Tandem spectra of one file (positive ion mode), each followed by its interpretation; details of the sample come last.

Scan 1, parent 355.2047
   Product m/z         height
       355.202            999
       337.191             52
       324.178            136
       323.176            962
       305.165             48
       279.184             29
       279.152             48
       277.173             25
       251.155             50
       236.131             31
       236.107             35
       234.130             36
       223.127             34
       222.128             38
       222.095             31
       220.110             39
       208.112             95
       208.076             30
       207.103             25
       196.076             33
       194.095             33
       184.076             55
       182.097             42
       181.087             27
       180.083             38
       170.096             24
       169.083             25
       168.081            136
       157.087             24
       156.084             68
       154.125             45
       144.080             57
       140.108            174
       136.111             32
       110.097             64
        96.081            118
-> The ion is C21H27N2O3+. (p = 0.97). tR 127 s.

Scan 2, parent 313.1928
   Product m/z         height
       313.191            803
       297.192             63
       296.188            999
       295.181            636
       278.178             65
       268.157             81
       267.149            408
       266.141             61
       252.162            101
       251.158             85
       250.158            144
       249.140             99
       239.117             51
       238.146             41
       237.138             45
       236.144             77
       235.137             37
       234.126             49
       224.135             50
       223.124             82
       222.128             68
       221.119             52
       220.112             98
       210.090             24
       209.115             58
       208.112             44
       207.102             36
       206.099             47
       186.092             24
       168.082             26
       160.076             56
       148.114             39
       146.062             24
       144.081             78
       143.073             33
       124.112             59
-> The ion is C19H25N2O2+. (p = 0.99). tR 141 s.

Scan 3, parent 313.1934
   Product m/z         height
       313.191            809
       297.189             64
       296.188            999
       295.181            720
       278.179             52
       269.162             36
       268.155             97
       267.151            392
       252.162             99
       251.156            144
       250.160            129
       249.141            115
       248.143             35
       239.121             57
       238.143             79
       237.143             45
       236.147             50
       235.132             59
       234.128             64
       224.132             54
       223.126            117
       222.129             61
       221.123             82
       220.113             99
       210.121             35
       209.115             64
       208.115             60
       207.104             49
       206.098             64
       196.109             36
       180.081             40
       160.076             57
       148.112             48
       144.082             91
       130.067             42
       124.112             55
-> The ion is C19H25N2O2+. (p = 0.99). tR 142 s.

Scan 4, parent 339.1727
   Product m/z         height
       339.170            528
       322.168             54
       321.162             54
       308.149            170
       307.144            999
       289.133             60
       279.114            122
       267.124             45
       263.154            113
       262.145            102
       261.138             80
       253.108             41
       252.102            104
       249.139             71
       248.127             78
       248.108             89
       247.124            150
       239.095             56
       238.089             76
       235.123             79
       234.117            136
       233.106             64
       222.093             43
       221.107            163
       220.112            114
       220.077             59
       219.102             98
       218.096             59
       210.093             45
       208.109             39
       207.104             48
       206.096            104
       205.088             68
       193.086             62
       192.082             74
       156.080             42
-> Likely formula C20H22N2O3 ([M+H]+, ion C20H23N2O3+). (p = 0.94). tR 155 s.
Possible structures for C20H22N2O3 [M+H]+ (probability): Condylocarpine N-oxide, CC=C1C2CC[N+]3([O-])CCC4(C(=Nc5ccccc54)C2C(=O)OC)C13: 0.27; something else: 0.73

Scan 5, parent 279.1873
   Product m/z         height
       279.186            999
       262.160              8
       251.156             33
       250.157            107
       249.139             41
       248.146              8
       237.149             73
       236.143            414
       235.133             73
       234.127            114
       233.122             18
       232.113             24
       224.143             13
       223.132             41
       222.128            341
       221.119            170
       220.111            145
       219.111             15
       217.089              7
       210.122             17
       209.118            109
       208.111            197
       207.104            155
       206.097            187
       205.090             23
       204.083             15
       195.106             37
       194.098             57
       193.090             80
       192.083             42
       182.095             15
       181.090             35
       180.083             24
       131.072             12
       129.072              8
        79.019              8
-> Likely formula C19H22N2 ([M+H]+, ion C19H23N2+). (p = 0.91). tR 162 s.
Possible structures for C19H22N2 [M+H]+ (probability): C1=C(c2ccc3c(c2)c2c4n3CCNC4CCC2)CCC1: 0.30; Eburnamenine, CCC12C=Cn3c4c(c5ccccc53)CCN(CCC1)C42: 0.26; CCc1ccc2c3c4n(c2c1)C=CC1CCCN(CC3)C41: 0.06; CC1=CC2(C)CCCN3CCc4c(n1c1ccccc41)C32: 0.04; CCC1=Cn2c3c(c4ccccc42)CCN2CCCC1C32: 0.03; something else: 0.31

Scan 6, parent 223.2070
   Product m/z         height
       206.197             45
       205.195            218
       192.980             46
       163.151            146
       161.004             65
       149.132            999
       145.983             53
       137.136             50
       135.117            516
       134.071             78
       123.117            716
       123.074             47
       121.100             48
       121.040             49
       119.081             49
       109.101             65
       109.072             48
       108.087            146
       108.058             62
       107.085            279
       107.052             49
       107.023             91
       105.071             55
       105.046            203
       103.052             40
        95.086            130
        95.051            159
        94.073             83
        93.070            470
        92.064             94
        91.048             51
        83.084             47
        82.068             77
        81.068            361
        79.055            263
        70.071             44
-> Likely formula C15H26O ([M+H]+, ion C15H27O+). Class: Prenol lipids. (p = 0.94). tR 192 s.

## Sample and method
Instrument: Maxis II HD Bruker q-TOF
Run type: standard
Dataset: NIH NPAC ACONN Natural Products 2179 Standards analyzed by untargeted LC-MS/MS in positive ion mode part 2
